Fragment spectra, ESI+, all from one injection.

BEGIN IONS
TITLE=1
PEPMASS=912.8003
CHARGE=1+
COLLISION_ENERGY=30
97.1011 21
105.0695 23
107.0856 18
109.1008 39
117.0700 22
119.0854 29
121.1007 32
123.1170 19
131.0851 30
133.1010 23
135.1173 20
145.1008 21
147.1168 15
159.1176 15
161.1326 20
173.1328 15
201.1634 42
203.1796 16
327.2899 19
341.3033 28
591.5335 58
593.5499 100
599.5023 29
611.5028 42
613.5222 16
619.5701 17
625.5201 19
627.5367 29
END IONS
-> [M+NH4]+ of TG 55:5, C58H102O6 (rule-based lipid annotation). Observed at 21.0 min.
Peak assignments: 97.1011 C7H13+; 105.0695 C8H9+; 107.0856 C8H11+; 109.1008 C8H13+; 117.0700 C9H9+; 119.0854 C9H11+; 121.1007 C9H13+; 123.1170 C9H15+; 131.0851 C10H11+; 133.1010 C10H13+; 135.1173 C10H15+; 145.1008 C11H13+; 147.1168 C11H15+; 161.1326 C12H17+; 173.1328 C13H17+; 201.1634 C15H21+; 203.1796 C15H23+; 341.3033 C21H41O3+; 591.5335 C38H71O4+; 593.5499 C38H73O4+; 599.5023 C39H67O4+; 611.5028 C40H67O4+

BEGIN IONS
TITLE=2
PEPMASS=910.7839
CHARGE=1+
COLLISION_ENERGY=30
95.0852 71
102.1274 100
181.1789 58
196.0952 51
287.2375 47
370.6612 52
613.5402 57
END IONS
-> Ion formula C56H105NNaO6+; adduct and structure open. This ion alone may not settle the call. Observed at 21.1 min.
Peak assignments: 95.0852 C7H11+; 102.1274 C6H16N+; 613.5402 C37H73O6+

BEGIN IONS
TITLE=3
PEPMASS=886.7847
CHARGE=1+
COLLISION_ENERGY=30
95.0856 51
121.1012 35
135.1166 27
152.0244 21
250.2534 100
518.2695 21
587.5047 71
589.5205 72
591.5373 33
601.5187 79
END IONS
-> [M+NH4]+ of TG 53:4, C56H100O6 (rule-based lipid annotation). Observed at 21.1 min.
Peak assignments: 95.0856 C7H11+; 121.1012 C9H13+; 135.1166 C10H15+; 250.2534 C17H32N+; 601.5187 C39H69O4+

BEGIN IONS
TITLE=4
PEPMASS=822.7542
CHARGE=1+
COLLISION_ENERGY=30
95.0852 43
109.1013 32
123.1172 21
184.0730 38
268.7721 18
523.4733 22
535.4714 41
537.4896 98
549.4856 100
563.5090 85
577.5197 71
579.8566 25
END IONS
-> triacylglycerol; TG 48:1; C51H96O6; [M+NH4]+. Sum composition; the individual chains are not resolved. Observed at 21.1 min.
Peak assignments: 95.0852 C7H11+; 109.1013 C8H13+; 123.1172 C9H15+; 535.4714 C34H63O4+; 549.4856 C35H65O4+

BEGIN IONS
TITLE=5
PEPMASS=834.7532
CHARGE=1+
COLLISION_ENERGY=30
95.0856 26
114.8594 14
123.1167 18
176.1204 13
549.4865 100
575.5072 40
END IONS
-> Likely formula C52H96O6 ([M+NH4]+, ion C52H100NO6+). Likely class: Glycerolipids. Observed at 21.1 min.
Peak assignments: 95.0856 C7H11+; 123.1167 C9H15+; 549.4865 C35H65O4+

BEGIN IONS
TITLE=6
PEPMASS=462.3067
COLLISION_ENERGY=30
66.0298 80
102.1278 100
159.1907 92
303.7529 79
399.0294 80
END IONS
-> Unassigned. Observed at 21.1 min.

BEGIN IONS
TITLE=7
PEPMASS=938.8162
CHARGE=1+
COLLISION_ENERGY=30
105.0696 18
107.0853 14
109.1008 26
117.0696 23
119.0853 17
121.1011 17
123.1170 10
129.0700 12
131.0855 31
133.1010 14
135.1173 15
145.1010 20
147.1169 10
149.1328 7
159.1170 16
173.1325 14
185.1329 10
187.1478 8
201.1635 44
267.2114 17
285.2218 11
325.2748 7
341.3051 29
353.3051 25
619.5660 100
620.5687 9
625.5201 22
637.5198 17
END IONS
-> Likely formula C60H104O6 ([M+NH4]+, ion C60H108NO6+). Likely class: Glycerolipids. Observed at 21.1 min.
Peak assignments: 105.0696 C8H9+; 107.0853 C8H11+; 109.1008 C8H13+; 117.0696 C9H9+; 119.0853 C9H11+; 121.1011 C9H13+; 123.1170 C9H15+; 129.0700 C10H9+; 131.0855 C10H11+; 133.1010 C10H13+; 135.1173 C10H15+; 145.1010 C11H13+; 147.1169 C11H15+; 149.1328 C11H17+; 159.1170 C12H15+; 173.1325 C13H17+; 185.1329 C14H17+; 187.1478 C14H19+; 201.1635 C15H21+; 341.3051 C21H41O3+; 353.3051 C22H41O3+; 619.5660 C40H75O4+

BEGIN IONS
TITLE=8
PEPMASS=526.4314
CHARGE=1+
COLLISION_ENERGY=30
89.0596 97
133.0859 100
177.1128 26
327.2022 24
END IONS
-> Likely formula C27H56O8 ([M+NH4]+, ion C27H60NO8+). Likely class: Organooxygen compounds. Observed at 21.1 min.
Ranked candidates for C27H56O8 [M+NH4]+: CCCCCCCCCCCCCOCCOCCOCCOCCOCCOCCOCCO: 0.19; CCCCCCCCCCCC(C)OCCOCCOCCOCCOCCOCCOCCO (in silico): 0.10; other: 0.71

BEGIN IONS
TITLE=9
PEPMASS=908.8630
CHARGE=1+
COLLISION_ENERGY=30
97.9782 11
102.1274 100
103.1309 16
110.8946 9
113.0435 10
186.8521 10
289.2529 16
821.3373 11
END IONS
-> Ion formula C57H114NO6+; adduct and structure open. Likely class: Glycerolipids. Observed at 21.1 min.
Peak assignments: 289.2529 C20H33O+

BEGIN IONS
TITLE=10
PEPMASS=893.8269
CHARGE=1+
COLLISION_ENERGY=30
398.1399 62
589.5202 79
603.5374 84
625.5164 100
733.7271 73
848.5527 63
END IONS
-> Not annotated. Observed at 21.1 min.

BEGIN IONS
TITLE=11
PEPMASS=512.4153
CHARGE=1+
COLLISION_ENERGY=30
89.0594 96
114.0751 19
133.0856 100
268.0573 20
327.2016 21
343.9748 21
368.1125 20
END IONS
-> Likely formula C26H54O8 ([M+NH4]+, ion C26H58NO8+). Likely class: Organooxygen compounds. Observed at 21.1 min.
Peak assignments: 89.0594 C4H9O2+; 133.0856 C6H13O3+; 327.2016 C14H31O8+
Ranked candidates for C26H54O8 [M+NH4]+: Dodecylheptaglycol, CCCCCCCCCCCCOCCOCCOCCOCCOCCOCCOCCO: 0.30; CCCCCCCCCCC(C)OCCOCCOCCOCCOCCOCCOCCO (in silico): 0.05; other: 0.65

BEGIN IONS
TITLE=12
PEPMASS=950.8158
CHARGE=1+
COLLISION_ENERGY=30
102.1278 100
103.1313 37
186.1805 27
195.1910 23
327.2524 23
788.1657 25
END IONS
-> Ion formula C59H109NNaO6+; adduct and structure open. This ion alone may not settle the call. Observed at 21.1 min.
Peak assignments: 102.1278 C6H16N+; 327.2524 C19H35O4+

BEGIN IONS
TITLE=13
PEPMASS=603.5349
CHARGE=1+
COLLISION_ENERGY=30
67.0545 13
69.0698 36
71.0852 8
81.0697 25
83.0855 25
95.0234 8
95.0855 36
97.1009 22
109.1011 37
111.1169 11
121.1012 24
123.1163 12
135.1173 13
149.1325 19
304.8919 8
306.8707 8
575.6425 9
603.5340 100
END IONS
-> Ion formula C39H71O4+; adduct and structure open. Likely class: Glycerolipids. Observed at 21.1 min.
Peak assignments: 67.0545 C5H7+; 69.0698 C5H9+; 71.0852 C5H11+; 81.0697 C6H9+; 83.0855 C6H11+; 95.0855 C7H11+; 97.1009 C7H13+; 109.1011 C8H13+; 111.1169 C8H15+; 121.1012 C9H13+; 123.1163 C9H15+; 135.1173 C10H15+; 149.1325 C11H17+; 603.5340 C39H71O4+ (precursor)

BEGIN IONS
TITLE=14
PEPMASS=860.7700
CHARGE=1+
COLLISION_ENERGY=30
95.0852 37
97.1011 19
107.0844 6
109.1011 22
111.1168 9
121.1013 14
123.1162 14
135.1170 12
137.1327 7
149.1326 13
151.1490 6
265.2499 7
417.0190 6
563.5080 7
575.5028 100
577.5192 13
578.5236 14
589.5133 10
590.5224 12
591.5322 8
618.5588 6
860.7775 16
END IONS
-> [M+NH4]+ of TG 51:3, C54H98O6 (rule-based lipid annotation). Observed at 21.1 min.
Peak assignments: 95.0852 C7H11+; 97.1011 C7H13+; 107.0844 C8H11+; 109.1011 C8H13+; 111.1168 C8H15+; 121.1013 C9H13+; 123.1162 C9H15+; 135.1170 C10H15+; 137.1327 C10H17+; 149.1326 C11H17+; 575.5028 C37H67O4+; 577.5192 C37H69O4+; 591.5322 C38H71O4+; 860.7775 C54H102NO6+ (precursor)

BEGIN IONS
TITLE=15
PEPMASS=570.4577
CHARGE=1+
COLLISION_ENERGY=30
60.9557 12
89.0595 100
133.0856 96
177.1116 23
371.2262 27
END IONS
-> Likely formula C29H60O9 ([M+NH4]+, ion C29H64NO9+). Likely class: Organooxygen compounds. Observed at 21.2 min.
Peak assignments: 89.0595 C4H9O2+; 133.0856 C6H13O3+; 177.1116 C8H17O4+; 371.2262 C16H35O9+
Ranked candidates for C29H60O9 [M+NH4]+: CCCCCCCCCCCC(C)OCCOCCOCCOCCOCCOCCOCCOCCO: 0.26; CCCCCCCCCCCCCOCCOCCOCCOCCOCCOCCOCCOCCO: 0.14; CCCCCCCCCCC(CC)OCCOCCOCCOCCOCCOCCOCCOCCO (in silico): 0.04; CCCCCCC(CCCCCC)OCCOCCOCCOCCOCCOCCOCCOCCO (in silico): 0.03; other: 0.53

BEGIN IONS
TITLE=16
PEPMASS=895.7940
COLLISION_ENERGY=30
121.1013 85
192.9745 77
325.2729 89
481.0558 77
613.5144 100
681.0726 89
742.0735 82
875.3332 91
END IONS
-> Unknown. Observed at 21.2 min.

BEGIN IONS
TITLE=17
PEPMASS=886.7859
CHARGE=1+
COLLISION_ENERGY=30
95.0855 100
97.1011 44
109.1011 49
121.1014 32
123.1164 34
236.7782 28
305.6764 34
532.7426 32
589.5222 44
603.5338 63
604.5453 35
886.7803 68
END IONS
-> Likely formula C56H100O6 ([M+NH4]+, ion C56H104NO6+). Likely class: Glycerolipids. Observed at 21.2 min.
Peak assignments: 95.0855 C7H11+; 97.1011 C7H13+; 109.1011 C8H13+; 121.1014 C9H13+; 123.1164 C9H15+; 603.5338 C39H71O4+; 886.7803 C56H104NO6+ (precursor)

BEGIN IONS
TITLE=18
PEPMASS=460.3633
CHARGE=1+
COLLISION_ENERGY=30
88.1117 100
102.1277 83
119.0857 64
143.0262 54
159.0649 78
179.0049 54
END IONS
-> Ion formula C25H50NO6+; adduct and structure open. Observed at 21.2 min.
Peak assignments: 119.0857 C9H11+; 159.0649 C7H11O4+

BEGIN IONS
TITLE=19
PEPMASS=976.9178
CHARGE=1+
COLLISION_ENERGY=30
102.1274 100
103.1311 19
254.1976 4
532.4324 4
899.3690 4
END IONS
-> No confident match or formula. Observed at 21.2 min.

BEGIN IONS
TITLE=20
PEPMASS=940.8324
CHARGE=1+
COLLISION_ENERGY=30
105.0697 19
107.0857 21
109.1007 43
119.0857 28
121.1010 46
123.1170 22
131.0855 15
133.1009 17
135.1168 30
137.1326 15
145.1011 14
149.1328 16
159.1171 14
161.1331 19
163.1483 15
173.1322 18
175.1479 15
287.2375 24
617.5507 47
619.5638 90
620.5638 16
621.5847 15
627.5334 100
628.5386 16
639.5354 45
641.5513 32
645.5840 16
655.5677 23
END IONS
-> Best ion formula, uncertain: C60H110NO6+. Observed at 21.2 min.
Peak assignments: 105.0697 C8H9+; 107.0857 C8H11+; 109.1007 C8H13+; 119.0857 C9H11+; 121.1010 C9H13+; 123.1170 C9H15+; 131.0855 C10H11+; 133.1009 C10H13+; 135.1168 C10H15+; 137.1326 C10H17+; 145.1011 C11H13+; 149.1328 C11H17+; 159.1171 C12H15+; 163.1483 C12H19+; 173.1322 C13H17+; 175.1479 C13H19+; 617.5507 C40H73O4+; 619.5638 C40H75O4+; 621.5847 C43H75NO+•; 627.5334 C41H71O4+

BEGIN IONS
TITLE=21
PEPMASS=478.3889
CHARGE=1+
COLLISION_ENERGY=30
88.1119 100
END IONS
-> Ion formula C29H52NO4+; adduct and structure open. Observed at 21.2 min.
Peak assignments: 88.1119 C5H14N+

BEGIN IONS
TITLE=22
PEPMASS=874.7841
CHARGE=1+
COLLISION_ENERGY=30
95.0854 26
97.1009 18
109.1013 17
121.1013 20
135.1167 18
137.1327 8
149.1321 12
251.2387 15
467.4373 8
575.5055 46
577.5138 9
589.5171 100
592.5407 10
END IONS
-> Level 3: TG 52:3 | C55H100O6 | [M+NH4]+. Observed at 21.2 min.
Peak assignments: 95.0854 C7H11+; 97.1009 C7H13+; 109.1013 C8H13+; 121.1013 C9H13+; 135.1167 C10H15+; 137.1327 C10H17+; 149.1321 C11H17+; 589.5171 C38H69O4+

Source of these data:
Organism: Caenorhabditis elegans
MS platform: Thermo Orbitrap ID-X Tribrid
Genotype: wild type
Time: day 1 adult
Medium: NGM plates with OP50, 51 mM NaCl
Material: whole worms (day 1 adults)
Method: positive mode lipidomics, C18
Sample metadata: sample source: C.Elegans tissue
Data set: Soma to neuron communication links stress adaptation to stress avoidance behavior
